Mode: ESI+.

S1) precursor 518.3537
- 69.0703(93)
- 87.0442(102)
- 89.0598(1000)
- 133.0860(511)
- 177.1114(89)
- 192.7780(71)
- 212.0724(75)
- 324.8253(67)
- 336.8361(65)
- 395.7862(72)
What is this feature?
Likely formula C23H48O11 ([M+NH4]+, ion C23H52NO11+). (p = 0.93). Elutes at 211 s.
Peaks: 177.1114 C8H17O4+; 133.0860 C6H13O3+; 89.0598 C4H9O2+; 87.0442 C4H7O2+; 69.0703 C5H9+

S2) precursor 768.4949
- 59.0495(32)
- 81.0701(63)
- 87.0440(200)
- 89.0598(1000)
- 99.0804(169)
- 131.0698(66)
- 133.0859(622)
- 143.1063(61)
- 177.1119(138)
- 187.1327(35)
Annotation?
Likely formula C34H70O17 ([M+NH4]+, ion C34H74NO17+). Class: Organooxygen compounds. (p = 0.91). Elutes at 221 s.
Candidates for C34H70O17 [M+NH4]+, with the chance of each: CCC(CO)(COCCOCCOCCOCCOCCOCCOCCO)COCCOCCOCCOCCOCCOCCOCCO (in silico) 7%; CCC(COCCOCCOCCOCCO)(COCCOCCOCCOCCOCCO)COCCOCCOCCOCCOCCO (in silico) 4%; other 89%
Peaks: 177.1119 C8H17O4+; 143.1063 C8H15O2+; 133.0859 C6H13O3+; 131.0698 C6H11O3+; 99.0804 C6H11O+; 89.0598 C4H9O2+; 87.0440 C4H7O2+; 81.0701 C6H9+

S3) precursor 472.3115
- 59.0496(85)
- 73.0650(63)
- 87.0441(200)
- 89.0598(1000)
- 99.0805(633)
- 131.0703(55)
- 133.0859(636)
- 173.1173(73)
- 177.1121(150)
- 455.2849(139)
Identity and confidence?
Likely formula C21H42O10 ([M+NH4]+, ion C21H46NO10+). (p = 0.98). Elutes at 222 s.
Peaks: 455.2849 C21H43O10+ loss of NH3; 177.1121 C8H17O4+; 173.1173 C9H17O3+; 133.0859 C6H13O3+; 131.0703 C6H11O3+; 99.0805 C6H11O+; 89.0598 C4H9O2+; 87.0441 C4H7O2+; 73.0650 C4H9O+; 59.0496 C3H7O+

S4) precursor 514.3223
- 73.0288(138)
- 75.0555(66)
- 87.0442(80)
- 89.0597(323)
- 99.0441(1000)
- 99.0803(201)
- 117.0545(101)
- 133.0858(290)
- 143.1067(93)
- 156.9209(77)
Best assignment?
Likely formula C23H44O11 ([M+NH4]+, ion C23H48NO11+). (p = 0.93). Elutes at 232 s.
Peaks: 143.1067 C8H15O2+; 133.0858 C6H13O3+; 117.0545 C5H9O3+; 99.0803 C6H11O+; 99.0441 C5H7O2+; 89.0597 C4H9O2+; 87.0442 C4H7O2+; 73.0288 C3H5O2+

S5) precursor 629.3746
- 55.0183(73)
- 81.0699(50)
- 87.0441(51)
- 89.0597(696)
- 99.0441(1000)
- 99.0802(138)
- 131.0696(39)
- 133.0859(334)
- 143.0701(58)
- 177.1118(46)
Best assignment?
Ion formula probably C29H57O14+. (p = 0.67). Elutes at 246 s.
Peaks: 177.1118 C8H17O4+; 143.0701 C7H11O3+; 133.0859 C6H13O3+; 99.0802 C6H11O+; 99.0441 C5H7O2+; 89.0597 C4H9O2+; 87.0441 C4H7O2+; 81.0699 C6H9+; 55.0183 C3H3O+

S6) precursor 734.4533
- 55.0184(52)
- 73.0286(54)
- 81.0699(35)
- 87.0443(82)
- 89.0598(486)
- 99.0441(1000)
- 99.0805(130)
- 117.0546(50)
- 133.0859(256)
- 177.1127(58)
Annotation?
Likely formula C33H64O16 ([M+NH4]+, ion C33H68NO16+). (p = 0.96). Elutes at 250 s.
Peaks: 177.1127 C8H17O4+; 133.0859 C6H13O3+; 117.0546 C5H9O3+; 99.0805 C6H11O+; 99.0441 C5H7O2+; 89.0598 C4H9O2+; 87.0443 C4H7O2+; 73.0286 C3H5O2+; 55.0184 C3H3O+

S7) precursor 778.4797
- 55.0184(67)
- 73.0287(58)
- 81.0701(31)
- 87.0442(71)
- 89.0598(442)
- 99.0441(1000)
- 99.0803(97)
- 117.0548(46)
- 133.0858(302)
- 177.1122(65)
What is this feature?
Likely formula C35H68O17 ([M+NH4]+, ion C35H72NO17+). (p = 0.97). Elutes at 253 s.
Candidates for C35H68O17 [M+NH4]+, with the chance of each: C#CCOCCOCCOCCOCCOCCOCCOCCOCCOCCOCCOCCOCCOCCOCCOCCOCCO 16%; other 84%
Peaks: 177.1122 C8H17O4+; 133.0858 C6H13O3+; 117.0548 C5H9O3+; 99.0803 C6H11O+; 99.0441 C5H7O2+; 89.0598 C4H9O2+; 87.0442 C4H7O2+; 73.0287 C3H5O2+; 55.0184 C3H3O+

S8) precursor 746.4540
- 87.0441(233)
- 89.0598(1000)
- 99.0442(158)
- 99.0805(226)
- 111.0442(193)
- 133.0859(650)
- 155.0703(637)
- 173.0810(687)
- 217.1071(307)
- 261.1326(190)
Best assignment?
Likely formula C34H64O16 ([M+NH4]+, ion C34H68NO16+). (p = 0.96). Elutes at 273 s.
Peaks: 261.1326 C12H21O6+; 217.1071 C10H17O5+; 173.0810 C8H13O4+; 155.0703 C8H11O3+; 133.0859 C6H13O3+; 111.0442 C6H7O2+; 99.0805 C6H11O+; 99.0442 C5H7O2+; 89.0598 C4H9O2+; 87.0441 C4H7O2+

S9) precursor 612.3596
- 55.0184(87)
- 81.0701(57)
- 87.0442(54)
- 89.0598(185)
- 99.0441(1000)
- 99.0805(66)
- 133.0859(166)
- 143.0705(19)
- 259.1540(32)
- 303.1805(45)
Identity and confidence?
Likely formula C28H50O13 ([M+NH4]+, ion C28H54NO13+). Class: Carboxylic acids and derivatives. (p = 0.97). Elutes at 287 s.
Peaks: 303.1805 C15H27O6+; 133.0859 C6H13O3+; 99.0805 C6H11O+; 99.0441 C5H7O2+; 89.0598 C4H9O2+; 87.0442 C4H7O2+; 81.0701 C6H9+; 55.0184 C3H3O+

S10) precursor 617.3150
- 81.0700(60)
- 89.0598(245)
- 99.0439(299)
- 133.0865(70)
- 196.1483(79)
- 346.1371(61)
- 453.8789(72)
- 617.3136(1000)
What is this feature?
Likely formula C28H50O13 ([M+Na]+, ion C28H50NaO13+). Another ion of the same compound would help confirm this. (p = 0.92). Elutes at 288 s.
Peaks: 617.3136 C28H50NaO13+ precursor; 133.0865 C6H13O3+; 99.0439 C5H7O2+; 89.0598 C4H9O2+; 81.0700 C6H9+

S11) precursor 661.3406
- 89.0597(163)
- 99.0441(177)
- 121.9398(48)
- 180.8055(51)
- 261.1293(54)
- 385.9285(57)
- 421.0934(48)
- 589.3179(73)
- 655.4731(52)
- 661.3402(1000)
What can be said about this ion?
Likely formula C30H54O14 ([M+Na]+, ion C30H54NaO14+). Another ion of the same compound would help confirm this. (p = 0.93). Elutes at 291 s.
Peaks: 661.3402 C30H54NaO14+ precursor; 589.3179 C27H50NaO12+ loss of C3H4O2; 99.0441 C5H7O2+; 89.0597 C4H9O2+

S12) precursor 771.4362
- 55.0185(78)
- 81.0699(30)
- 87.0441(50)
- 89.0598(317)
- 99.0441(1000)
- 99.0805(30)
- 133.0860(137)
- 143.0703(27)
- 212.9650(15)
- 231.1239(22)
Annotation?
Composition C36H67O17+; not identified further. Another ion of the same compound would help confirm this. (p = 0.90). Elutes at 341 s.
Peaks: 133.0860 C6H13O3+; 99.0441 C5H7O2+; 89.0598 C4H9O2+; 87.0441 C4H7O2+; 55.0185 C3H3O+

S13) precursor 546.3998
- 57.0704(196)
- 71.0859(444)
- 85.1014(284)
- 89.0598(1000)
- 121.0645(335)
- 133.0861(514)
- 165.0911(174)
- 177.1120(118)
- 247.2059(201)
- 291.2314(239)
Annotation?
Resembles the [M+NH4]+ spectrum of Nonoxynol-9 (CCCCCCCCCc1ccc(OCCOCCOCCOCCOCCOCCOCCOCCOCCO)cc1, m/z 634.4525); the precursor differs by -C4H8O2. That gives C29H52O8 ([M+NH4]+). The formula is firmer than the structure. Elutes at 411 s.
Peaks: 291.2314 C19H31O2+; 247.2059 C17H27O+; 165.0911 C10H13O2+; 121.0645 C8H9O+; 85.1014 C6H13+; 71.0859 C5H11+; 57.0704 C4H9+

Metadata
Source given for the study: environmental samples
MS platform: Q Exactive
Method: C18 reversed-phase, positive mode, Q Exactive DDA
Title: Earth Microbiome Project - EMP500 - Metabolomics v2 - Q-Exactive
